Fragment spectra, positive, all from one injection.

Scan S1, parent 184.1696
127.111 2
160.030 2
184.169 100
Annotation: Ion formula C11H22NO+; adduct and structure open. tR 4.8 min.
Structure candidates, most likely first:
- N-(2-hydroxypropyl)octanamide, CCCCCCCC(=O)NCC(C)O as [M+H-H2O]+, p=5%
- N-cyclopropyloctanamide, CCCCCCCC(=O)NC1CC1 as [M+H]+, p=4%
- N-(3-hydroxypropyl)octanamide, CCCCCCCC(=O)NCCCO as [M+H-H2O]+ (in silico), p=3%
- something else, p=88%
Annotated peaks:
- 184.169: precursor
- 127.111: C8H15O+ (loss of C3H7N)

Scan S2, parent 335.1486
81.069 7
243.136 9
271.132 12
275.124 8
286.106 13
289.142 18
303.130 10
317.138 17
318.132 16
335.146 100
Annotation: Ion formula C18H23O6+; adduct and structure open. tR 4.9 min.
Annotated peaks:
- 335.146: precursor
- 317.138: C18H21O5+ (loss of H2O)
- 289.142: C17H21O4+ (loss of CH2O2)
- 271.132: C17H19O3+ (loss of CH2O2 + H2O)
- 243.136: C16H19O2+ (loss of C2H4O4)
- 81.069: C6H9+

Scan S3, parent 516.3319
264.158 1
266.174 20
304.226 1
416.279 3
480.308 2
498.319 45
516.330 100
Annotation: Likely formula C30H45NO6 ([M+H]+, ion C30H46NO6+). tR 6.6 min.
Annotated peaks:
- 516.330: precursor
- 498.319: C30H44NO5+ (loss of H2O)
- 416.279: C25H38NO4+
- 266.174: C15H24NO3+

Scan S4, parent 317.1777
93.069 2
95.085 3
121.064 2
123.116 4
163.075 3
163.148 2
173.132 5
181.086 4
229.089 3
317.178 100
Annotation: Ion formula probably C16H29O4S+. This ion alone may not settle the call. tR 3.8 min.
Annotated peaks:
- 317.178: precursor
- 229.089: C11H17O3S+ (loss of C5H12O)
- 181.086: C10H13O3+
- 173.132: C13H17+
- 163.148: C12H19+
- 163.075: C10H11O2+
- 123.116: C9H15+
- 121.064: C8H9O+
- 95.085: C7H11+
- 93.069: C7H9+

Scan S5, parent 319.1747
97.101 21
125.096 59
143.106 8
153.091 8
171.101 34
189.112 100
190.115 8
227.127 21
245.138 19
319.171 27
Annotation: Likely formula C15H26O7 ([M+H]+, ion C15H27O7+). tR 4.1 min.
Annotated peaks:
- 319.171: precursor
- 245.138: C12H21O5+ (loss of C3H6O2)
- 227.127: C12H19O4+ (loss of C3H8O3)
- 189.112: C9H17O4+
- 171.101: C9H15O3+
- 153.091: C9H13O2+
- 143.106: C8H15O2+
- 125.096: C8H13O+
- 97.101: C7H13+

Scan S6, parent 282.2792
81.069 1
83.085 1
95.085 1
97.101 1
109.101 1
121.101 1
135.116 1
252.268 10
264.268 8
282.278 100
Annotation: Ion formula C18H36NO+; adduct and structure open. tR 8.6 min.
Annotated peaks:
- 282.278: precursor
- 264.268: C18H34N+ (loss of H2O)
- 252.268: C17H34N+ (loss of CH2O)
- 135.116: C10H15+
- 121.101: C9H13+
- 109.101: C8H13+
- 97.101: C7H13+
- 95.085: C7H11+
- 83.085: C6H11+
- 81.069: C6H9+

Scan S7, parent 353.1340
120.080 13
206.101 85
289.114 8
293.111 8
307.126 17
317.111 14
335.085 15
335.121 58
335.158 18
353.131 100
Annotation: Ion formula probably C16H21N2O7+. tR 2.3 min.
Annotated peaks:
- 353.131: precursor
- 335.121: C16H19N2O6+ (loss of H2O)
- 317.111: C16H17N2O5+ (loss of 2 H2O)
- 307.126: C15H19N2O5+ (loss of CH2O2)
- 293.111: C14H17N2O5+ (loss of C2H4O2)
- 206.101: C8H16NO5+
- 120.080: C8H10N+

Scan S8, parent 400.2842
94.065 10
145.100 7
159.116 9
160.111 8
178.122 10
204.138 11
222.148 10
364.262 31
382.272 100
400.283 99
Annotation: Likely formula C25H37NO3 ([M+H]+, ion C25H38NO3+). tR 3.5 min.
Annotated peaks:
- 400.283: precursor
- 382.272: C25H36NO2+ (loss of H2O)
- 364.262: C25H34NO+ (loss of 2 H2O)
- 222.148: C13H20NO2+
- 204.138: C13H18NO+
- 178.122: C11H16NO+
- 160.111: C11H14N+
- 159.116: C12H15+
- 145.100: C11H13+
- 94.065: C6H8N+

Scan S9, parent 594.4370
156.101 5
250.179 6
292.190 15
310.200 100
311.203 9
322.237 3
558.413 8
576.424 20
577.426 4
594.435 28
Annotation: Ion formula probably C34H60NO7+. tR 9.0 min.
Annotated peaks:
- 594.435: precursor
- 576.424: C34H58NO6+ (loss of H2O)
- 558.413: C34H56NO5+ (loss of 2 H2O)
- 310.200: C17H28NO4+
- 292.190: C17H26NO3+
- 250.179: C15H24NO2+
- 156.101: C8H14NO2+

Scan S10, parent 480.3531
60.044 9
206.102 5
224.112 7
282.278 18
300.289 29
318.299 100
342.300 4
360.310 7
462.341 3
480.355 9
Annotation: Ion formula C24H50NO8+; adduct and structure open. tR 7.9 min.
Annotated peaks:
- 480.355: precursor
- 360.310: C20H42NO4+
- 318.299: C18H40NO3+
- 300.289: C18H38NO2+
- 282.278: C18H36NO+
- 224.112: C8H18NO6+
- 206.102: C8H16NO5+
- 60.044: C2H6NO+

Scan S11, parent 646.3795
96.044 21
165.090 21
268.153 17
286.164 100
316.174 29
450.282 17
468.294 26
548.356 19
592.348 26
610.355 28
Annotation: Ion formula probably C32H56NO12+. tR 4.5 min.
Annotated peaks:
- 610.355: C32H52NO10+ (loss of 2 H2O)
- 548.356: C31H50NO7+ (loss of CH6O5)
- 468.294: C25H42NO7+
- 450.282: C25H40NO6+
- 316.174: C15H26NO6+
- 286.164: C14H24NO5+
- 268.153: C14H22NO4+
- 165.090: C10H13O2+
- 96.044: C5H6NO+

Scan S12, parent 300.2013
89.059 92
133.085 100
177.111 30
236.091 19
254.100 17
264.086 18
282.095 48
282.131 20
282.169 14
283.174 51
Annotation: Ion formula C12H30NO7+; adduct and structure open. This ion alone may not settle the call. tR 2.6 min.
Annotated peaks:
- 283.174: C12H27O7+ (loss of NH3)
- 133.085: C6H13O3+
- 89.059: C4H9O2+

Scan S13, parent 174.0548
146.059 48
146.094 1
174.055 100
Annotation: Likely formula C10H7NO2 ([M+H]+, ion C10H8NO2+). tR 2.5 min.
Structure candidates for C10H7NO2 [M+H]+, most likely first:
- 8-hydroxyisoquinoline-5-carbaldehyde, O=Cc1ccc(O)c2cnccc12, p=8%
- 2-quinolinecarboxylic acid, O=C(O)c1ccc2ccccc2n1, p=5%
- N-Phenylmaleimide, O=C1C=CC(=O)N1c1ccccc1, p=4%
- something else, p=83%
Annotated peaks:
- 174.055: precursor
- 146.059: C9H8NO+ (loss of CO)

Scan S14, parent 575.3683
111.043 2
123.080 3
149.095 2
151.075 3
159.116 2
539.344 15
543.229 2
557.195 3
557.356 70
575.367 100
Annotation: Formula only (level 4): C32H50N2O7, [M+H]+. tR 5.8 min.
Annotated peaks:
- 575.367: precursor
- 557.356: C32H49N2O6+ (loss of H2O)
- 539.344: C32H47N2O5+ (loss of 2 H2O)
- 123.080: C8H11O+

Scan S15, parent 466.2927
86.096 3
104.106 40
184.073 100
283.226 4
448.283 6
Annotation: Level 3: LPC 14:1 | C22H44NO7P | [M+H]+. Double-bond position and branching are not determined. tR 8.4 min.
Annotated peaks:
- 184.073: C5H15NO4P+
- 104.106: C5H14NO+

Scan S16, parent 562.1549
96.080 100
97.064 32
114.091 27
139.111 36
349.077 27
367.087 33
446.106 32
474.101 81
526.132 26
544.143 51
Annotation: Formula only (level 4): ion C26H28NO13+; adduct uncertain. tR 8.3 min.
Annotated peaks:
- 544.143: C26H26NO12+ (loss of H2O)
- 526.132: C26H24NO11+ (loss of 2 H2O)
- 474.101: C22H20NO11+ (loss of C4H8O2)
- 446.106: C21H20NO10+
- 367.087: C16H17NO9+•
- 349.077: C16H15NO8+•
- 139.111: C9H15O+
- 114.091: C6H12NO+
- 97.064: C6H9O+
- 96.080: C6H10N+

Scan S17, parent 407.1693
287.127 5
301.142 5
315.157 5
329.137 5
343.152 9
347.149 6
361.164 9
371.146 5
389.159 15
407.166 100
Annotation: Likely formula C21H26O8 ([M+H]+, ion C21H27O8+). tR 5.1 min.
Annotated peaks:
- 407.166: precursor
- 389.159: C21H25O7+ (loss of H2O)
- 371.146: C21H23O6+ (loss of 2 H2O)
- 361.164: C20H25O6+ (loss of CH2O2)
- 343.152: C20H23O5+ (loss of CH2O2 + H2O)
- 329.137: C19H21O5+ (loss of C2H6O3)
- 315.157: C19H23O4+ (loss of C2H4O4)
- 301.142: C18H21O4+
- 287.127: C17H19O4+

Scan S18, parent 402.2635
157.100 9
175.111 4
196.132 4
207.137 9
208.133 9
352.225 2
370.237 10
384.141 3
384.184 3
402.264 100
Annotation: Ion formula probably C24H36NO4+. tR 5.0 min.
Annotated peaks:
- 402.264: precursor
- 370.237: C23H32NO3+ (loss of CH4O)
- 352.225: C23H30NO2+ (loss of CH6O2)
- 208.133: C12H18NO2+
- 207.137: C13H19O2+
- 196.132: C11H18NO2+
- 175.111: C12H15O+
- 157.100: C12H13+

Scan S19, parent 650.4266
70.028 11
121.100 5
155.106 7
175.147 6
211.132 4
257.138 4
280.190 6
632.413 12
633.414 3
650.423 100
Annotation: Ion formula probably C36H60NO9+. tR 7.3 min.
Annotated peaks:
- 650.423: precursor
- 632.413: C36H58NO8+ (loss of H2O)
- 280.190: C16H26NO3+
- 257.138: C13H21O5+
- 211.132: C12H19O3+
- 175.147: C13H19+
- 155.106: C9H15O2+
- 121.100: C9H13+
- 70.028: C3H4NO+

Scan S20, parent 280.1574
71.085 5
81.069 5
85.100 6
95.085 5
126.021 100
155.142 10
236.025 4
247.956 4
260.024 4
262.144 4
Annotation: Likely formula C12H25NO4S ([M+H]+, ion C12H26NO4S+). Likely class: Fatty Acyls. tR 6.5 min.
Annotated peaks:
- 155.142: C10H19O+
- 126.021: C2H8NO3S+
- 95.085: C7H11+
- 85.100: C6H13+
- 81.069: C6H9+
- 71.085: C5H11+

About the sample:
Source given for the study: environmental samples
Mass spectrometer: LTQ Orbitrap Elite
Material: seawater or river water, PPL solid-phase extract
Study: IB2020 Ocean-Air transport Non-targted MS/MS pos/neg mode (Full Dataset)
